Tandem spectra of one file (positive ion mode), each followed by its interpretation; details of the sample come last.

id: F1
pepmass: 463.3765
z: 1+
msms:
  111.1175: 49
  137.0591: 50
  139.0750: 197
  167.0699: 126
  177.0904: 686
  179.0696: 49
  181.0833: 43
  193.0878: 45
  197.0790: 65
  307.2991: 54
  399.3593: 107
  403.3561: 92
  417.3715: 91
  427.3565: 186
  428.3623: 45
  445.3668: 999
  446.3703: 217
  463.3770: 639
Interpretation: Ion formula C29H51O4+; adduct and structure open. (p = 1.00). tR 970 s.
Fragment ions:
  m/z 137.0591 C8H9O2+
  m/z 139.0750 C8H11O2+
  m/z 167.0699 C9H11O3+
  m/z 177.0904 C11H13O2+
  m/z 179.0696 C10H11O3+
  m/z 197.0790 C10H13O4+
  m/z 307.2991 C21H39O+
  m/z 399.3593 C28H47O+
  m/z 403.3561 C27H47O2+
  m/z 417.3715 C28H49O2+
  m/z 427.3565 C29H47O2+
  m/z 445.3668 C29H49O3+
  m/z 463.3770 precursor

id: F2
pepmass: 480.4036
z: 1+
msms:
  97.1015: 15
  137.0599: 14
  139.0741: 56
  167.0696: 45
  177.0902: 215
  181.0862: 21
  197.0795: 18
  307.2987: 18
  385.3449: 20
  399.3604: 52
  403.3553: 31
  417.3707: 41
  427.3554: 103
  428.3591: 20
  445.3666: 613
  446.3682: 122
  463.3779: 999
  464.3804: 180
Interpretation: Ion formula C29H54NO4+; adduct and structure open. (p = 1.00). tR 970 s.
Fragment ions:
  m/z 139.0741 C8H11O2+
  m/z 167.0696 C9H11O3+
  m/z 177.0902 C11H13O2+
  m/z 399.3604 C28H47O+
  m/z 417.3707 C28H49O2+
  m/z 427.3554 C29H47O2+
  m/z 445.3666 C29H49O3+
  m/z 463.3779 C29H51O4+

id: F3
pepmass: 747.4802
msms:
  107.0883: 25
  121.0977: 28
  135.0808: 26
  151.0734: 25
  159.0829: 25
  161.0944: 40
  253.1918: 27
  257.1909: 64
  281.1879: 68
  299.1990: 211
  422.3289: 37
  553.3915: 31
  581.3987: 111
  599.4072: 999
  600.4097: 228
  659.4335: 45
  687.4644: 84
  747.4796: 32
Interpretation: Unknown. tR 980 s.

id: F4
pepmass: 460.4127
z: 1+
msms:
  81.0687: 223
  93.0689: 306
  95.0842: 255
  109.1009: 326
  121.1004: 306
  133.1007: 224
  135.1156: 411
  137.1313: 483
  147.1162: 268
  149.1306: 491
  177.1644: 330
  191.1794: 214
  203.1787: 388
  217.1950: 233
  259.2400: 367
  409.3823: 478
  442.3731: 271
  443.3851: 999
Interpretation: Ion formula C30H54NO2+; adduct and structure open. Likely class: Prenol lipids. (p = 1.00). tR 1000 s.
Fragment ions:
  m/z 81.0687 C6H9+
  m/z 93.0689 C7H9+
  m/z 95.0842 C7H11+
  m/z 109.1009 C8H13+
  m/z 135.1156 C10H15+
  m/z 137.1313 C10H17+
  m/z 147.1162 C11H15+
  m/z 191.1794 C14H23+
  m/z 203.1787 C15H23+
  m/z 217.1950 C16H25+
  m/z 259.2400 C19H31+
  m/z 443.3851 C30H51O2+

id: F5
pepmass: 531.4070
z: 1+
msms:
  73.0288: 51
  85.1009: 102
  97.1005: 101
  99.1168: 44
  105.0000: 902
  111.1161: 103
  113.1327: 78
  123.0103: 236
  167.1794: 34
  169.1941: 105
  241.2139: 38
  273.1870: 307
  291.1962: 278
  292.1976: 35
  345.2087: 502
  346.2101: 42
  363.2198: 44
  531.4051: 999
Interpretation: Level 2: C30H58O5S | [M+H]+ | CCCCCCCCCCCCOC(=O)CCSCCC(=O)OCCCCCCC(O)CCCCC Chain isomers are possible. Belongs to Carboxylic acids and derivatives. tR 1004 s.
Fragment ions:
  m/z 73.0288 C3H5O2+
  m/z 85.1009 C6H13+
  m/z 97.1005 C7H13+
  m/z 99.1168 C7H15+
  m/z 105.0000 C3H5O2S+
  m/z 111.1161 C8H15+
  m/z 113.1327 C8H17+
  m/z 123.0103 C3H7O3S+
  m/z 167.1794 C12H23+
  m/z 169.1941 C12H25+
  m/z 241.2139 C15H29O2+
  m/z 273.1870 C15H29O2S+
  m/z 291.1962 C15H31O3S+
  m/z 345.2087 C18H33O4S+
  m/z 363.2198 C18H35O5S+
  m/z 531.4051 precursor

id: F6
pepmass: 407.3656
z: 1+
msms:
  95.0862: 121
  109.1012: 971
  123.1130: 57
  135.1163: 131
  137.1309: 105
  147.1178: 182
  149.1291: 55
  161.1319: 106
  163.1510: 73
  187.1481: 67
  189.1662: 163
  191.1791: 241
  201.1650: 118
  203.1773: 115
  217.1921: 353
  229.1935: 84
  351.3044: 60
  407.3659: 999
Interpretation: Ion formula C30H47+; adduct and structure open. Possibly formed in the source. (p = 0.96). tR 1013 s.
Fragment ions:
  m/z 109.1012 C8H13+
  m/z 135.1163 C10H15+
  m/z 137.1309 C10H17+
  m/z 187.1481 C14H19+
  m/z 191.1791 C14H23+
  m/z 203.1773 C15H23+
  m/z 229.1935 C17H25+
  m/z 351.3044 C26H39+
  m/z 407.3659 precursor

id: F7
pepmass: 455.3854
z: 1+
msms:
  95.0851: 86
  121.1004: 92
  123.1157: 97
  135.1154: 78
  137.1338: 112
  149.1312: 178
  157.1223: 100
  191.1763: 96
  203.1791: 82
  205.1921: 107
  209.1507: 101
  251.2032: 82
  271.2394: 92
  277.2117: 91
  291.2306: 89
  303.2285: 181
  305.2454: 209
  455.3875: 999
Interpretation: Ion formula C31H51O2+; adduct and structure open. (p = 0.98). tR 1020 s.
Fragment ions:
  m/z 95.0851 C7H11+
  m/z 123.1157 C9H15+
  m/z 135.1154 C10H15+
  m/z 157.1223 C9H17O2+
  m/z 203.1791 C15H23+
  m/z 271.2394 C20H31+
  m/z 291.2306 C19H31O2+
  m/z 303.2285 C20H31O2+
  m/z 305.2454 C20H33O2+
  m/z 455.3875 precursor

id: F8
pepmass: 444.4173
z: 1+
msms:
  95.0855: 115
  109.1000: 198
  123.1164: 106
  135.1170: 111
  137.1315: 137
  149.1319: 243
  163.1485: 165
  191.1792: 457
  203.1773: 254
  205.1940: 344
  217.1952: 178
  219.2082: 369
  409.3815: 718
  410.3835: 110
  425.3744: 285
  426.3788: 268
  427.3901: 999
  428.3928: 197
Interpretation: Ion formula C30H54NO+; adduct and structure open. (p = 1.00). tR 1030 s.
Fragment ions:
  m/z 95.0855 C7H11+
  m/z 109.1000 C8H13+
  m/z 123.1164 C9H15+
  m/z 135.1170 C10H15+
  m/z 137.1315 C10H17+
  m/z 191.1792 C14H23+
  m/z 203.1773 C15H23+
  m/z 205.1940 C15H25+
  m/z 217.1952 C16H25+
  m/z 219.2082 C16H27+
  m/z 409.3815 C30H49+
  m/z 427.3901 C30H51O+

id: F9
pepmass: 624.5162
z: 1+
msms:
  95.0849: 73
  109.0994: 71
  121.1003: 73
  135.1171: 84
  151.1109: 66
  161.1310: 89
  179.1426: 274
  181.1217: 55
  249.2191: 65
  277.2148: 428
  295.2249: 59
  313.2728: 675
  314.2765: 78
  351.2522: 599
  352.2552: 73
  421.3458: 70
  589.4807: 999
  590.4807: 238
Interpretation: Likely formula C37H66O6 ([M+NH4]+, ion C37H70NO6+). Likely class: Glycerolipids. (p = 0.99). tR 1039 s.
Fragment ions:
  m/z 95.0849 C7H11+
  m/z 135.1171 C10H15+
  m/z 151.1109 C10H15O+
  m/z 179.1426 C12H19O+
  m/z 181.1217 C11H17O2+
  m/z 249.2191 C17H29O+
  m/z 277.2148 C18H29O2+
  m/z 295.2249 C18H31O3+
  m/z 313.2728 C19H37O3+
  m/z 351.2522 C21H35O4+
  m/z 589.4807 C37H65O5+

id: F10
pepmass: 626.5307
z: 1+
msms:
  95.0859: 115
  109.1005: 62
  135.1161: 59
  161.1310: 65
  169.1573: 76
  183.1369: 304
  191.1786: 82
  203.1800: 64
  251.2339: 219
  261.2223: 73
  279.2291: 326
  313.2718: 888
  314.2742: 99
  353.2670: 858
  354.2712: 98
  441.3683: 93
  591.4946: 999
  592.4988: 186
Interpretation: Ion formula probably C37H72NO6+. tR 1076 s.
Fragment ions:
  m/z 95.0859 C7H11+
  m/z 109.1005 C8H13+
  m/z 135.1161 C10H15+
  m/z 169.1573 C11H21O+
  m/z 183.1369 C11H19O2+
  m/z 191.1786 C14H23+
  m/z 251.2339 C17H31O+
  m/z 279.2291 C18H31O2+
  m/z 313.2718 C19H37O3+
  m/z 353.2670 C21H37O4+
  m/z 591.4946 C37H67O5+

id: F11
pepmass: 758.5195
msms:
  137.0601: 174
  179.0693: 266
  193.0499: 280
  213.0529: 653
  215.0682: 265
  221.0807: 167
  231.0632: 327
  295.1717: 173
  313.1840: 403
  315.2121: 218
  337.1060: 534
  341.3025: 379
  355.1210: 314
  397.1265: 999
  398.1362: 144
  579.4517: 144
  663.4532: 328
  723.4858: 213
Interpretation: Unknown. tR 1083 s.

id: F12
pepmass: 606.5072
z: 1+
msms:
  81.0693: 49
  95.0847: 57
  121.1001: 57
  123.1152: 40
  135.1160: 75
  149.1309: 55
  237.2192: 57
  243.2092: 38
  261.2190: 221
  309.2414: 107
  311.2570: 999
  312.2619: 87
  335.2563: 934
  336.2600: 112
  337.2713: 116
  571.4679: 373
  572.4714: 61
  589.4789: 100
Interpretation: Level 3: DG 16:1_18:3 | C37H64O5 | [M+NH4]+. tR 1085 s.
Fragment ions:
  m/z 81.0693 C6H9+
  m/z 95.0847 C7H11+
  m/z 123.1152 C9H15+
  m/z 135.1160 C10H15+
  m/z 237.2192 C16H29O+
  m/z 261.2190 C18H29O+
  m/z 309.2414 C19H33O3+
  m/z 311.2570 C19H35O3+
  m/z 335.2563 C21H35O3+
  m/z 337.2713 C21H37O3+
  m/z 571.4679 C37H63O4+
  m/z 589.4789 C37H65O5+

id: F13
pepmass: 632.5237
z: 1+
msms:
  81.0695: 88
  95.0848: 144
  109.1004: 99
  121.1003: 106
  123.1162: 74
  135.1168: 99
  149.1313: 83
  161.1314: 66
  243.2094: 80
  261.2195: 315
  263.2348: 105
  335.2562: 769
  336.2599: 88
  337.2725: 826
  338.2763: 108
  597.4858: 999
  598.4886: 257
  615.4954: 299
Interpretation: Fragments are those of a diacylglycerol. Mass fits DG 18:2_18:3, C39H66O5, as [M+NH4]+. tR 1088 s.
Fragment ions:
  m/z 81.0695 C6H9+
  m/z 95.0848 C7H11+
  m/z 109.1004 C8H13+
  m/z 123.1162 C9H15+
  m/z 135.1168 C10H15+
  m/z 243.2094 C18H27+
  m/z 261.2195 C18H29O+
  m/z 263.2348 C18H31O+
  m/z 335.2562 C21H35O3+
  m/z 337.2725 C21H37O3+
  m/z 597.4858 C39H65O4+
  m/z 615.4954 C39H67O5+

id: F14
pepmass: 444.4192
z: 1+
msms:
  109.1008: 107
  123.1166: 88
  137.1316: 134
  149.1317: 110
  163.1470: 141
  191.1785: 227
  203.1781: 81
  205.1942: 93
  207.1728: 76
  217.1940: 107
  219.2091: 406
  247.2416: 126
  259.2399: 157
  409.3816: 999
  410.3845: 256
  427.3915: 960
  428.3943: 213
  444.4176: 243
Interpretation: Likely formula C30H50O ([M+NH4]+, ion C30H54NO+). (p = 0.74). tR 1094 s.
Fragment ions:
  m/z 109.1008 C8H13+
  m/z 123.1166 C9H15+
  m/z 137.1316 C10H17+
  m/z 163.1470 C12H19+
  m/z 191.1785 C14H23+
  m/z 203.1781 C15H23+
  m/z 205.1942 C15H25+
  m/z 207.1728 C14H23O+
  m/z 217.1940 C16H25+
  m/z 219.2091 C16H27+
  m/z 247.2416 C18H31+
  m/z 259.2399 C19H31+
  m/z 409.3816 C30H49+
  m/z 427.3915 C30H51O+
  m/z 444.4176 precursor
Chance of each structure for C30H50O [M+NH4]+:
  beta-amyrin, CC1(C)CCC2(C)CCC3(C)C(=CCC4C5(C)CCC(O)C(C)(C)C5CCC43C)C2C1: 22%
  CC(C)C1=C2CCC3(C)C(CCC4C5(C)CCC(O)C(C)(C)C5CCC43C)C2(C)CC1: 4%
  none of these: 74%

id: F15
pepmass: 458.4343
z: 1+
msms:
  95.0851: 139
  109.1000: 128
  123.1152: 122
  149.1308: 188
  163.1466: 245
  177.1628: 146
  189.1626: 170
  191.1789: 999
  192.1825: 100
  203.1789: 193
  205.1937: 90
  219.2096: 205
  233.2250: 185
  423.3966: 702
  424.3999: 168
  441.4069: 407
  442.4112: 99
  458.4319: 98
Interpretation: Ion formula C31H56NO+; adduct and structure open. (p = 0.98). tR 1105 s.
Fragment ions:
  m/z 95.0851 C7H11+
  m/z 109.1000 C8H13+
  m/z 123.1152 C9H15+
  m/z 163.1466 C12H19+
  m/z 177.1628 C13H21+
  m/z 189.1626 C14H21+
  m/z 191.1789 C14H23+
  m/z 203.1789 C15H23+
  m/z 205.1937 C15H25+
  m/z 219.2096 C16H27+
  m/z 233.2250 C17H29+
  m/z 423.3966 C31H51+
  m/z 441.4069 C31H53O+
  m/z 458.4319 precursor

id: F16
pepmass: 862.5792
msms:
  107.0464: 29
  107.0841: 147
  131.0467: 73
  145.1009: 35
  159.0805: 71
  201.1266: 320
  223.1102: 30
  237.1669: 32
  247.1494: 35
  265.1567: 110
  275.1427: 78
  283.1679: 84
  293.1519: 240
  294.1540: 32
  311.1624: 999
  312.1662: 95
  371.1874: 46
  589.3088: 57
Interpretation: No annotation. tR 1114 s.

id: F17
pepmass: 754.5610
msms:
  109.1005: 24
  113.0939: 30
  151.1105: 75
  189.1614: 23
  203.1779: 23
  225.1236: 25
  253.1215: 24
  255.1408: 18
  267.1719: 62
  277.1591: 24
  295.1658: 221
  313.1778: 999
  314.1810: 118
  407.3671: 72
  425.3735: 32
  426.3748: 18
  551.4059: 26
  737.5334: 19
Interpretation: Unknown. tR 1145 s.

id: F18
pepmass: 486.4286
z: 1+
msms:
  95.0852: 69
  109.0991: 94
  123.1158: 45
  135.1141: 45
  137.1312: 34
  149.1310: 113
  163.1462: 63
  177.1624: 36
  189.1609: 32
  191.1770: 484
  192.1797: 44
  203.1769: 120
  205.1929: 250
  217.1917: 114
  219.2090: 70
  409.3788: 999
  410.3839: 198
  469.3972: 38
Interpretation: Likely formula C32H52O2 ([M+NH4]+, ion C32H56NO2+). Likely class: Prenol lipids. (p = 0.92). tR 1161 s.
Fragment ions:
  m/z 95.0852 C7H11+
  m/z 123.1158 C9H15+
  m/z 163.1462 C12H19+
  m/z 203.1769 C15H23+
  m/z 205.1929 C15H25+
  m/z 219.2090 C16H27+
  m/z 409.3788 C30H49+
Chance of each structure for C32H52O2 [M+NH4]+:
  lupeol acetate, C=C(C)C1CCC2(C)CCC3(C)C(CCC4C5(C)CCC(OC(C)=O)C(C)(C)C5CCC43C)C12: 19%
  taraxasterol acetate, C=C1CCC2(C)CCC3(C)C(CCC4C5(C)CCC(OC(C)=O)C(C)(C)C5CCC43C)C2C1C: 12%
  Germanicol acetate, CC(=O)OC1CCC2(C)C(CCC3(C)C2CCC2C4=CC(C)(C)CCC4(C)CCC23C)C1(C)C: 9%
  none of these: 60%

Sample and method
Sample origin: Euphorbia lathyris
Mass spectrometer: Maxis II q-TOF
Preparation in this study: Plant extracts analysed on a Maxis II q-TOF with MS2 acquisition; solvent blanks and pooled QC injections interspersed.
Title: Various plant parts
